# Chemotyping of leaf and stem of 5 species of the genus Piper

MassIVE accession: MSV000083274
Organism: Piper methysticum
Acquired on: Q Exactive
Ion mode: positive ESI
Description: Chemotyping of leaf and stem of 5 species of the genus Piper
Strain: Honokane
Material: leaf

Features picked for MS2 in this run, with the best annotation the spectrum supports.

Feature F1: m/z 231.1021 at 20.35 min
55.0187 5 C3H3O+ loss of C11H12O2
91.0549 36 C7H7+ benzyl/tropylium
105.0704 13
115.0547 100 C9H7+ loss of C5H8O3
129.0702 19 C10H9+ loss of C4H6O3
133.0652 4 C9H9O+ loss of C5H6O2
143.0859 6 C11H11+ loss of C3H4O3
153.0702 35 C12H9+ loss of C2H6O3
155.0857 28 C12H11+ loss of C2H4O3
157.0652 8 C11H9O+ loss of C3H6O2
170.0729 6
171.0807 13 C12H11O+ loss of C2H4O2
181.0651 29 C13H9O+ loss of CH6O2
185.0965 62 C13H13O+ loss of CH2O2
187.1122 5 C13H15O+ loss of CO2
199.0757 15 C13H11O2+ loss of CH4O
213.0913 20 C14H13O2+ loss of H2O
231.1021 88 C14H15O3+ precursor
Result: [M+H]+, C14H14O3, COC1=CC(=O)OC(C=Cc2ccccc2)C1, Kawain [level 2]. Class: Kavalactones.

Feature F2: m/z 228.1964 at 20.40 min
67.0550 24 C5H7+ loss of C8H19NO2
81.0704 35 C6H9+ loss of C7H17NO2
83.0862 52 C6H11+ loss of C7H15NO2
95.0861 98 C7H11+ loss of C6H15NO2
97.1017 37 C7H13+ loss of C6H13NO2
109.1017 60 C8H13+ loss of C5H13NO2
119.9756 38
128.9512 32
133.1014 23 C10H13+ loss of C3H13NO2
145.9547 23
163.9406 84
163.9649 75
175.1483 100 C13H19+ loss of 2 H2O + NH3
181.9511 45
186.9567 37
193.1590 53 C13H21O+ loss of H2O + NH3
211.1693 21 C13H23O2+ loss of NH3
228.1962 36 C13H26NO2+ precursor
Result: The ion is C13H26NO2+. Confidence 0.99.

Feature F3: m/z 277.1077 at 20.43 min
109.0653 4 C7H9O+ loss of C8H8O4
131.0495 22 C9H7O+ loss of C6H10O4
135.0444 98 C8H7O2+ methylenedioxybenzyl or methoxybenzoyl
155.0706 4 C8H11O3+ (*CCC1CC(OC)=CC(=O)O1)
157.0500 4
161.0600 100 C10H9O2+ loss of C5H8O3
171.1385 3
199.0759 6 C13H11O2+ loss of C2H6O3
217.0502 5 C12H9O4+ loss of C3H8O
227.0706 12 C14H11O3+ loss of CH6O2
231.1019 5 C14H15O3+ loss of CH2O2
245.0814 8 C14H13O4+ loss of CH4O
259.0971 6 C15H15O4+ loss of H2O
277.1077 24 C15H17O5+ precursor
Result: Putatively 7,8-dihydromethysticin (C15H16O5, [M+H]+): COC1=CC(=O)OC(CCc2ccc3c(c2)OCO3)C1. Belongs to Kavalactones.

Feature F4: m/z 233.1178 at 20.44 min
91.0549 27 C7H7+ benzyl/tropylium
105.0704 4 C8H9+ (*CCc1ccccc1)
115.0548 3 C9H7+ loss of C5H10O3
117.0703 87 C9H9+ loss of C5H8O3
129.0703 8 C10H9+ loss of C4H8O3
141.0700 4 C11H9+ loss of C3H8O3
155.0858 24 C12H11+ loss of C2H6O3
157.1015 4 C12H13+ loss of C2H4O3
159.0808 8 C11H11O+ loss of C3H6O2
173.0963 4 C12H13O+ loss of C2H4O2
183.0809 11 C13H11O+ loss of CH6O2
187.1121 100 C13H15O+ loss of CH2O2
201.0914 4 C13H13O2+ loss of CH4O
215.1071 19 C14H15O2+ loss of H2O
233.1177 41 C14H17O3+ precursor
Result: C14H16O3, seen as [M+H]+. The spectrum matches Dihydrokavain, COC1=CC(=O)OC(CCc2ccccc2)C1 (MSI level 2). Belongs to Phenylpropanoids and polyketides / Kavalactones.

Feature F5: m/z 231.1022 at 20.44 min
55.0188 4 C3H3O+ loss of C11H12O2
91.0549 21 C7H7+ benzyl/tropylium
99.0447 3 C5H7O2+ loss of C9H8O
105.0705 10
115.0547 100 C9H7+ loss of C5H8O3
129.0703 19 C10H9+ loss of C4H6O3
143.0858 6 C11H11+ loss of C3H4O3
153.0702 36 C12H9+ loss of C2H6O3
155.0858 30 C12H11+ loss of C2H4O3
157.0652 7 C11H9O+ loss of C3H6O2
170.0730 6
171.0809 13 C12H11O+ loss of C2H4O2
181.0651 30 C13H9O+ loss of CH6O2
185.0965 63 C13H13O+ loss of CH2O2
187.1118 5 C13H15O+ loss of CO2
199.0759 17 C13H11O2+ loss of CH4O
213.0914 18 C14H13O2+ loss of H2O
231.1023 58 C14H15O3+ precursor
Result: [M+H]+ of Kawain (C14H14O3); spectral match. COC1=CC(=O)OC(C=Cc2ccccc2)C1. Compound class: Kavalactones.

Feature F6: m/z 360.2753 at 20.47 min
67.0551 18 C5H7+
81.0708 16 C6H9+
95.0862 18 C7H11+
107.0860 38 C8H11+
109.1017 26 C8H13+
125.0963 28 C8H13O+
149.1329 20 C11H17+
155.1068 33 C9H15O2+
159.1172 18 C12H15+
173.1177 67 C9H17O3+ loss of C10H21NO2
187.1332 100 C10H19O3+ loss of C9H19NO2
195.1382 38 C12H19O2+ loss of C7H19NO3
203.1278 45 C10H19O4+ loss of C9H19NO
227.1642 40 C13H23O3+ loss of C6H15NO2
257.1898 18 C18H25O+ loss of CH13NO4
275.2009 90 C18H27O2+ loss of CH11NO3
289.2170 28 C19H29O2+ loss of H9NO3
307.2276 50 C19H31O3+ loss of 2 H2O + NH3
Result: C19H38NO5+; most likely C19H34O5 as [M+NH4]+. No structure assigned. Class: Fatty Acyls. Confidence 0.96.

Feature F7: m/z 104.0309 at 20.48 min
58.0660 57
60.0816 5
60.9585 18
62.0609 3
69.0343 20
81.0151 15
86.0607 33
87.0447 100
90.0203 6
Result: No annotation.

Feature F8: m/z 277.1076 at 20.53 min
109.0651 3 C7H9O+ loss of C8H8O4
131.0495 24 C9H7O+ loss of C6H10O4
135.0443 98 C8H7O2+ methylenedioxybenzyl or methoxybenzoyl
155.0705 3 C8H11O3+ (*CCC1CC(OC)=CC(=O)O1)
157.0499 5
161.0599 100 C10H9O2+ loss of C5H8O3
199.0757 5 C13H11O2+ loss of C2H6O3
203.0711 4 C12H11O3+ loss of C3H6O2
217.0504 4 C12H9O4+ loss of C3H8O
227.0705 12 C14H11O3+ loss of CH6O2
231.1017 5 C14H15O3+ loss of CH2O2
245.0811 9 C14H13O4+ loss of CH4O
259.0965 6 C15H15O4+ loss of H2O
277.1075 22 C15H17O5+ precursor
Result: [M+H]+, C15H16O5, COC1=CC(=O)OC(CCc2ccc3c(c2)OCO3)C1, 7,8-dihydromethysticin [level 2]. Compound class: Phenylpropanoids and polyketides / Kavalactones.

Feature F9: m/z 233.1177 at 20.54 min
91.0549 28 C7H7+ benzyl/tropylium
105.0704 4 C8H9+ (*CCc1ccccc1)
109.0653 3 C7H9O+ loss of C7H8O2
115.0548 4 C9H7+ loss of C5H10O3
117.0703 82 C9H9+ loss of C5H8O3
129.0702 8 C10H9+ loss of C4H8O3
141.0700 3 C11H9+ loss of C3H8O3
155.0858 24 C12H11+ loss of C2H6O3
157.1014 3 C12H13+ loss of C2H4O3
159.0806 9 C11H11O+ loss of C3H6O2
173.0965 4 C12H13O+ loss of C2H4O2
183.0808 12 C13H11O+ loss of CH6O2
187.1121 100 C13H15O+ loss of CH2O2
201.0915 4 C13H13O2+ loss of CH4O
215.1071 20 C14H15O2+ loss of H2O
233.1176 41 C14H17O3+ precursor
Result: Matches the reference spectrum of Dihydrokavain. Formula C14H16O3, ion [M+H]+, structure COC1=CC(=O)OC(CCc2ccccc2)C1. (Phenylpropanoids and polyketides / Kavalactones)

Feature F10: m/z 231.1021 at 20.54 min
55.0187 5 C3H3O+ loss of C11H12O2
91.0549 14 C7H7+ benzyl/tropylium
98.0606 51
99.0637 28
105.0704 9
115.0546 100 C9H7+ loss of C5H8O3
129.0702 17 C10H9+ loss of C4H6O3
143.0857 5 C11H11+ loss of C3H4O3
153.0701 32 C12H9+ loss of C2H6O3
155.0856 28 C12H11+ loss of C2H4O3
157.0650 7 C11H9O+ loss of C3H6O2
170.0727 6
171.0806 12 C12H11O+ loss of C2H4O2
181.0650 30 C13H9O+ loss of CH6O2
185.0964 61 C13H13O+ loss of CH2O2
199.0756 15 C13H11O2+ loss of CH4O
213.0911 19 C14H13O2+ loss of H2O
231.1022 39 C14H15O3+ precursor
Result: C14H14O3, seen as [M+H]+. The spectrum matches Kawain, COC1=CC(=O)OC(C=Cc2ccccc2)C1 (MSI level 2). Class: Phenylpropanoids and polyketides / Kavalactones.

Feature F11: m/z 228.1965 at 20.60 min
81.0706 31 C6H9+ loss of C7H17NO2
83.0863 45 C6H11+ loss of C7H15NO2
95.0862 86 C7H11+ loss of C6H15NO2
97.1019 29 C7H13+ loss of C6H13NO2
109.1017 58 C8H13+ loss of C5H13NO2
119.0858 17 C9H11+ loss of C4H15NO2
119.9757 37
128.9509 27
133.1017 18 C10H13+ loss of C3H13NO2
142.9914 17
145.9546 17
163.9407 85
163.9651 77
175.1485 100 C13H19+ loss of 2 H2O + NH3
181.9511 51
186.9564 48
193.1591 50 C13H21O+ loss of H2O + NH3
228.1963 30 C13H26NO2+ precursor
Result: The ion is C13H26NO2+. Confidence 0.99.

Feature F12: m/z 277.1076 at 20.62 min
109.0653 4 C7H9O+ loss of C8H8O4
131.0495 22 C9H7O+ loss of C6H10O4
135.0444 99 C8H7O2+ methylenedioxybenzyl or methoxybenzoyl
155.0704 3 C8H11O3+ (*CCC1CC(OC)=CC(=O)O1)
157.0498 6
161.0600 100 C10H9O2+ loss of C5H8O3
199.0760 5 C13H11O2+ loss of C2H6O3
203.0710 4 C12H11O3+ loss of C3H6O2
217.0497 4 C12H9O4+ loss of C3H8O
227.0707 12 C14H11O3+ loss of CH6O2
231.1018 6 C14H15O3+ loss of CH2O2
236.1264 10
245.0812 7 C14H13O4+ loss of CH4O
259.0964 5 C15H15O4+ loss of H2O
277.1075 24 C15H17O5+ precursor
Result: 7,8-dihydromethysticin, C15H16O5, [M+H]+, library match (level 2). SMILES COC1=CC(=O)OC(CCc2ccc3c(c2)OCO3)C1. (Kavalactones)

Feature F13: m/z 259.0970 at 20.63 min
123.0446 2 C7H7O2+ loss of C8H8O2
135.0444 2 C8H7O2+ loss of C7H8O2
159.0808 1 C11H11O+ loss of C4H4O3
161.0599 24 C10H9O2+ loss of C5H6O2
171.0805 5 C12H11O+ loss of C3H4O3
183.0807 1 C13H11O+ loss of C2H4O3
184.0520 2
185.0601 3 C12H9O2+ loss of C3H6O2
198.0678 2
199.0756 9 C13H11O2+ loss of C2H4O2
203.1068 4 C13H15O2+ loss of C2O2
209.0598 6 C14H9O2+ loss of CH6O2
213.0909 3 C14H13O2+ loss of CH2O2
216.0783 7 C13H12O3+•
227.0703 3 C14H11O3+ loss of CH4O
231.1019 37 C14H15O3+ loss of CO
241.0865 2 C15H13O3+ loss of H2O
259.0967 100 C15H15O4+ precursor
Result: Neutral formula C15H14O4 ([M+H]+); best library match Yangonin, SMILES COc1ccc(C=Cc2cc(OC)cc(=O)o2)cc1. No standard was run, so an isomer is possible. Belongs to Kavalactones.

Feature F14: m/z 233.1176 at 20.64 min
91.0549 27 C7H7+ benzyl/tropylium
105.0705 4 C8H9+ (*CCc1ccccc1)
115.0547 3 C9H7+ loss of C5H10O3
117.0704 80 C9H9+ loss of C5H8O3
129.0702 8 C10H9+ loss of C4H8O3
141.0702 4 C11H9+ loss of C3H8O3
155.0858 23 C12H11+ loss of C2H6O3
157.1016 3 C12H13+ loss of C2H4O3
159.0808 8 C11H11O+ loss of C3H6O2
173.0967 4 C12H13O+ loss of C2H4O2
183.0809 10 C13H11O+ loss of CH6O2
187.1122 100 C13H15O+ loss of CH2O2
201.0915 5 C13H13O2+ loss of CH4O
215.1071 18 C14H15O2+ loss of H2O
233.1177 39 C14H17O3+ precursor
Result: Dihydrokavain, C14H16O3, [M+H]+, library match (level 2). SMILES COC1=CC(=O)OC(CCc2ccccc2)C1. Belongs to Phenylpropanoids and polyketides > Kavalactones.

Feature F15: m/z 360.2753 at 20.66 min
67.0549 11 C5H7+
95.0860 13 C7H11+
97.1015 16 C7H13+
107.0859 44 C8H11+
109.1017 30 C8H13+
125.0964 30 C8H13O+
147.1171 13 C11H15+
155.1068 36 C9H15O2+
173.1176 69 C9H17O3+ loss of C10H21NO2
187.1331 100 C10H19O3+ loss of C9H19NO2
195.1383 20 C12H19O2+ loss of C7H19NO3
203.1282 44 C10H19O4+ loss of C9H19NO
227.1648 19 C13H23O3+ loss of C6H15NO2
257.1902 16 C18H25O+ loss of CH13NO4
275.2007 55 C18H27O2+ loss of CH11NO3
289.2167 25 C19H29O2+ loss of H9NO3
307.2264 33 C19H31O3+ loss of 2 H2O + NH3
314.0713 13
Result: C19H38NO5+; most likely C19H34O5 as [M+NH4]+. No structure assigned. Class: Fatty Acyls. Confidence 0.96.

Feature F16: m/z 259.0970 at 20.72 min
123.0445 2 C7H7O2+ loss of C8H8O2
135.0440 2 C8H7O2+ loss of C7H8O2
161.0599 25 C10H9O2+ loss of C5H6O2
171.0806 4 C12H11O+ loss of C3H4O3
183.0810 1 C13H11O+ loss of C2H4O3
184.0523 2
185.0601 2 C12H9O2+ loss of C3H6O2
198.0676 2
199.0756 7 C13H11O2+ loss of C2H4O2
200.0836 1
203.1070 4 C13H15O2+ loss of C2O2
209.0599 5 C14H9O2+ loss of CH6O2
213.0913 2 C14H13O2+ loss of CH2O2
216.0783 7 C13H12O3+•
227.0704 3 C14H11O3+ loss of CH4O
231.1018 33 C14H15O3+ loss of CO
241.0857 1 C15H13O3+ loss of H2O
259.0967 100 C15H15O4+ precursor
Result: Neutral formula C15H14O4 ([M+H]+); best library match Yangonin, SMILES COc1ccc(C=Cc2cc(OC)cc(=O)o2)cc1. Belongs to Kavalactones.

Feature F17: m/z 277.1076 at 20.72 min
109.0652 4 C7H9O+ loss of C8H8O4
131.0494 24 C9H7O+ loss of C6H10O4
135.0443 99 C8H7O2+ methylenedioxybenzyl or methoxybenzoyl
137.0597 3 C8H9O2+ (*Cc1ccc2c(c1)OCO2)
157.0498 5
161.0599 100 C10H9O2+ loss of C5H8O3
199.0755 4 C13H11O2+ loss of C2H6O3
217.0497 3 C12H9O4+ loss of C3H8O
227.0706 11 C14H11O3+ loss of CH6O2
231.1023 5 C14H15O3+ loss of CH2O2
232.1053 4
245.0813 8 C14H13O4+ loss of CH4O
259.0964 7 C15H15O4+ loss of H2O
260.1000 19
277.1075 22 C15H17O5+ precursor
Result: [M+H]+, C15H16O5, COC1=CC(=O)OC(CCc2ccc3c(c2)OCO3)C1, 7,8-dihydromethysticin [level 2]. Belongs to Phenylpropanoids and polyketides / Kavalactones.

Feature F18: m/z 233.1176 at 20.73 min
91.0548 29 C7H7+ benzyl/tropylium
105.0704 4 C8H9+ (*CCc1ccccc1)
115.0545 4 C9H7+ loss of C5H10O3
117.0703 84 C9H9+ loss of C5H8O3
129.0702 9 C10H9+ loss of C4H8O3
141.0701 4 C11H9+ loss of C3H8O3
155.0857 24 C12H11+ loss of C2H6O3
157.1014 3 C12H13+ loss of C2H4O3
159.0807 8 C11H11O+ loss of C3H6O2
173.0965 3 C12H13O+ loss of C2H4O2
183.0808 10 C13H11O+ loss of CH6O2
187.1120 100 C13H15O+ loss of CH2O2
201.0911 4 C13H13O2+ loss of CH4O
215.1070 20 C14H15O2+ loss of H2O
233.1176 43 C14H17O3+ precursor
Result: Level 2: Dihydrokavain | C14H16O3 | [M+H]+ | COC1=CC(=O)OC(CCc2ccccc2)C1. Belongs to Phenylpropanoids and polyketides > Kavalactones.

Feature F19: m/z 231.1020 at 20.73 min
55.0187 4 C3H3O+ loss of C11H12O2
91.0548 13 C7H7+ loss of C7H8O3
98.0606 59
99.0639 31
105.0703 7 C8H9+ loss of C6H6O3
115.0546 100 C9H7+ loss of C5H8O3
129.0702 17 C10H9+ loss of C4H6O3
143.0858 6 C11H11+ loss of C3H4O3
153.0700 36 C12H9+ loss of C2H6O3
155.0857 30 C12H11+ loss of C2H4O3
157.0650 8 C11H9O+ loss of C3H6O2
170.0731 6
171.0806 15 C12H11O+ loss of C2H4O2
181.0650 30 C13H9O+ loss of CH6O2
185.0964 63 C13H13O+ loss of CH2O2
199.0757 17 C13H11O2+ loss of CH4O
213.0912 19 C14H13O2+ loss of H2O
231.1020 33 C14H15O3+ precursor
Result: The ion is C14H15O3+. Class: Kavalactones. Confidence 1.00.

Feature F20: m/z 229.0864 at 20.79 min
83.0861 1
85.0652 1
95.0862 2
109.1015 2
110.1050 1
131.0493 11 C9H7O+ loss of C5H6O2
141.0700 2 C11H9+ loss of C3H4O3
169.0647 3 C12H9O+ loss of C2H4O2
176.1519 2
179.0492 2 C13H7O+ loss of CH6O2
183.0804 2 C13H11O+ loss of CH2O2
186.0676 3 C12H10O2+•
194.1617 1
197.0604 1 C13H9O2+ loss of CH4O
201.0913 18 C13H13O2+ loss of CO
211.0753 1 C14H11O2+ loss of H2O
229.0862 100 C14H13O3+ precursor
Result: Neutral formula C14H12O3 ([M+H]+); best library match Desmethoxyyangonin, SMILES COc1cc(C=Cc2ccccc2)oc(=O)c1. (Phenylpropanoids and polyketides / Kavalactones)

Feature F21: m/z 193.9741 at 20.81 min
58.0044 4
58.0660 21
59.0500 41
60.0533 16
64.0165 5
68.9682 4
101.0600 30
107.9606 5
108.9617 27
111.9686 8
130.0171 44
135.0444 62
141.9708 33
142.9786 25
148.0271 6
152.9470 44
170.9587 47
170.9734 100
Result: No confident match or formula.

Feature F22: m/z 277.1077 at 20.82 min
109.0652 4 C7H9O+ loss of C8H8O4
131.0495 21 C9H7O+ loss of C6H10O4
135.0444 93 C8H7O2+ methylenedioxybenzyl or methoxybenzoyl
155.0703 3 C8H11O3+ (*CCC1CC(OC)=CC(=O)O1)
157.0499 5
161.0600 100 C10H9O2+ loss of C5H8O3
199.0757 4 C13H11O2+ loss of C2H6O3
203.0714 3 C12H11O3+ loss of C3H6O2
217.0497 4 C12H9O4+ loss of C3H8O
227.0707 12 C14H11O3+ loss of CH6O2
231.1024 5 C14H15O3+ loss of CH2O2
245.0813 7 C14H13O4+ loss of CH4O
259.0969 6 C15H15O4+ loss of H2O
277.1076 22 C15H17O5+ precursor
Result: Level 2: 7,8-dihydromethysticin | C15H16O5 | [M+H]+ | COC1=CC(=O)OC(CCc2ccc3c(c2)OCO3)C1. Class: Phenylpropanoids and polyketides > Kavalactones.

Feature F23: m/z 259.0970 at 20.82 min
123.0445 2 C7H7O2+ loss of C8H8O2
135.0443 2 C8H7O2+ loss of C7H8O2
161.0599 21 C10H9O2+ loss of C5H6O2
171.0807 4 C12H11O+ loss of C3H4O3
184.0522 2
185.0601 2 C12H9O2+ loss of C3H6O2
198.0681 3
199.0756 6 C13H11O2+ loss of C2H4O2
200.0830 1
203.1071 4 C13H15O2+ loss of C2O2
209.0595 4 C14H9O2+ loss of CH6O2
213.0914 2 C14H13O2+ loss of CH2O2
216.0784 4 C13H12O3+•
227.0707 3 C14H11O3+ loss of CH4O
231.1019 31 C14H15O3+ loss of CO
241.0854 1 C15H13O3+ loss of H2O
259.0967 100 C15H15O4+ precursor
Result: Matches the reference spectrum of Yangonin. Formula C15H14O4, ion [M+H]+, structure c1cc(OC)ccc1C=Cc1cc(OC)cc(=O)o1. Class: Phenylpropanoids and polyketides > Kavalactones.

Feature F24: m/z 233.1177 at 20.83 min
91.0549 27 C7H7+ benzyl/tropylium
105.0705 4 C8H9+ (*CCc1ccccc1)
115.0545 4 C9H7+ loss of C5H10O3
117.0703 83 C9H9+ loss of C5H8O3
129.0702 8 C10H9+ loss of C4H8O3
155.0857 24 C12H11+ loss of C2H6O3
159.0808 7 C11H11O+ loss of C3H6O2
173.0965 4 C12H13O+ loss of C2H4O2
183.0809 12 C13H11O+ loss of CH6O2
187.1121 100 C13H15O+ loss of CH2O2
201.0915 5 C13H13O2+ loss of CH4O
215.1070 18 C14H15O2+ loss of H2O
233.1176 42 C14H17O3+ precursor
Result: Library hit: Dihydrokavain; C14H16O3; [M+H]+; COC1=CC(=O)OC(CCc2ccccc2)C1. (Phenylpropanoids and polyketides / Kavalactones)

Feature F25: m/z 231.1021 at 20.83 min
55.0187 4 C3H3O+ loss of C11H12O2
91.0549 12 C7H7+ benzyl/tropylium
98.0606 23
99.0639 12
105.0704 5
115.0547 100 C9H7+ loss of C5H8O3
129.0702 16 C10H9+ loss of C4H6O3
143.0859 4 C11H11+ loss of C3H4O3
153.0702 32 C12H9+ loss of C2H6O3
155.0858 27 C12H11+ loss of C2H4O3
157.0651 6 C11H9O+ loss of C3H6O2
170.0731 6
171.0808 12 C12H11O+ loss of C2H4O2
181.0651 29 C13H9O+ loss of CH6O2
185.0965 62 C13H13O+ loss of CH2O2
199.0758 16 C13H11O2+ loss of CH4O
213.0914 20 C14H13O2+ loss of H2O
231.1022 30 C14H15O3+ precursor
Result: [M+H]+, C14H14O3, COC1=CC(=O)OC(C=Cc2ccccc2)C1, Kawain [level 2]. (Phenylpropanoids and polyketides / Kavalactones) Co-elutes with F23, which gives this ion as a fragment: possibly formed in the source.

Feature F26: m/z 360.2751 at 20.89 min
81.0706 32 C6H9+
95.0861 19 C7H11+
107.0863 40 C8H11+
125.0964 29 C8H13O+
133.1015 20 C10H13+
149.1330 27 C11H17+
159.1172 38 C12H15+
173.1173 21 C9H17O3+ loss of C10H21NO2
177.1274 21 C12H17O+ loss of C7H21NO4
187.1332 28 C10H19O3+ loss of C9H19NO2
195.1382 68 C12H19O2+ loss of C7H19NO3
203.1279 45 C10H19O4+ loss of C9H19NO
213.1488 18 C12H21O3+ loss of C7H17NO2
227.1644 79 C13H23O3+ loss of C6H15NO2
257.1908 29 C18H25O+ loss of CH13NO4
275.2007 100 C18H27O2+ loss of CH11NO3
289.2167 34 C19H29O2+ loss of H9NO3
307.2265 48 C19H31O3+ loss of 2 H2O + NH3
Result: C19H38NO5+; most likely C19H34O5 as [M+NH4]+. No structure assigned. Confidence 0.97.

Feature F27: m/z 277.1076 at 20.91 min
109.0653 4 C7H9O+ loss of C8H8O4
131.0494 23 C9H7O+ loss of C6H10O4
135.0444 96 C8H7O2+ methylenedioxybenzyl or methoxybenzoyl
155.0705 3 C8H11O3+ (*CCC1CC(OC)=CC(=O)O1)
157.0496 5
161.0600 100 C10H9O2+ loss of C5H8O3
199.0762 5 C13H11O2+ loss of C2H6O3
203.0707 3 C12H11O3+ loss of C3H6O2
217.0500 4 C12H9O4+ loss of C3H8O
227.0705 12 C14H11O3+ loss of CH6O2
231.1019 5 C14H15O3+ loss of CH2O2
245.0811 8 C14H13O4+ loss of CH4O
259.0970 5 C15H15O4+ loss of H2O
277.1075 27 C15H17O5+ precursor
Result: Level 2: 7,8-dihydromethysticin | C15H16O5 | [M+H]+ | COC1=CC(=O)OC(CCc2ccc3c(c2)OCO3)C1. (Phenylpropanoids and polyketides > Kavalactones)

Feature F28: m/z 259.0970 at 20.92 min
135.0443 2 C8H7O2+ loss of C7H8O2
161.0599 21 C10H9O2+ loss of C5H6O2
171.0808 4 C12H11O+ loss of C3H4O3
184.0522 1
185.0603 2 C12H9O2+ loss of C3H6O2
198.0678 1
199.0756 6 C13H11O2+ loss of C2H4O2
203.1071 4 C13H15O2+ loss of C2O2
209.0603 4 C14H9O2+ loss of CH6O2
213.0911 2 C14H13O2+ loss of CH2O2
216.0786 5 C13H12O3+•
227.0705 2 C14H11O3+ loss of CH4O
231.1019 31 C14H15O3+ loss of CO
259.0967 100 C15H15O4+ precursor
Result: [M+H]+, C15H14O4, COc1ccc(C=Cc2cc(OC)cc(=O)o2)cc1, Yangonin [level 2]. Class: Phenylpropanoids and polyketides > Kavalactones.

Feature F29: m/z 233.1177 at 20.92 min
91.0548 28 C7H7+ benzyl/tropylium
105.0704 4 C8H9+ (*CCc1ccccc1)
115.0545 3 C9H7+ loss of C5H10O3
117.0703 81 C9H9+ loss of C5H8O3
129.0703 8 C10H9+ loss of C4H8O3
141.0700 4 C11H9+ loss of C3H8O3
155.0857 24 C12H11+ loss of C2H6O3
157.1013 4 C12H13+ loss of C2H4O3
159.0806 9 C11H11O+ loss of C3H6O2
173.0963 4 C12H13O+ loss of C2H4O2
183.0808 11 C13H11O+ loss of CH6O2
187.1120 100 C13H15O+ loss of CH2O2
201.0912 5 C13H13O2+ loss of CH4O
215.1069 19 C14H15O2+ loss of H2O
233.1174 41 C14H17O3+ precursor
Result: [M+H]+ of Dihydrokavain (C14H16O3); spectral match. COC1=CC(=O)OC(CCc2ccccc2)C1. Class: Phenylpropanoids and polyketides / Kavalactones.
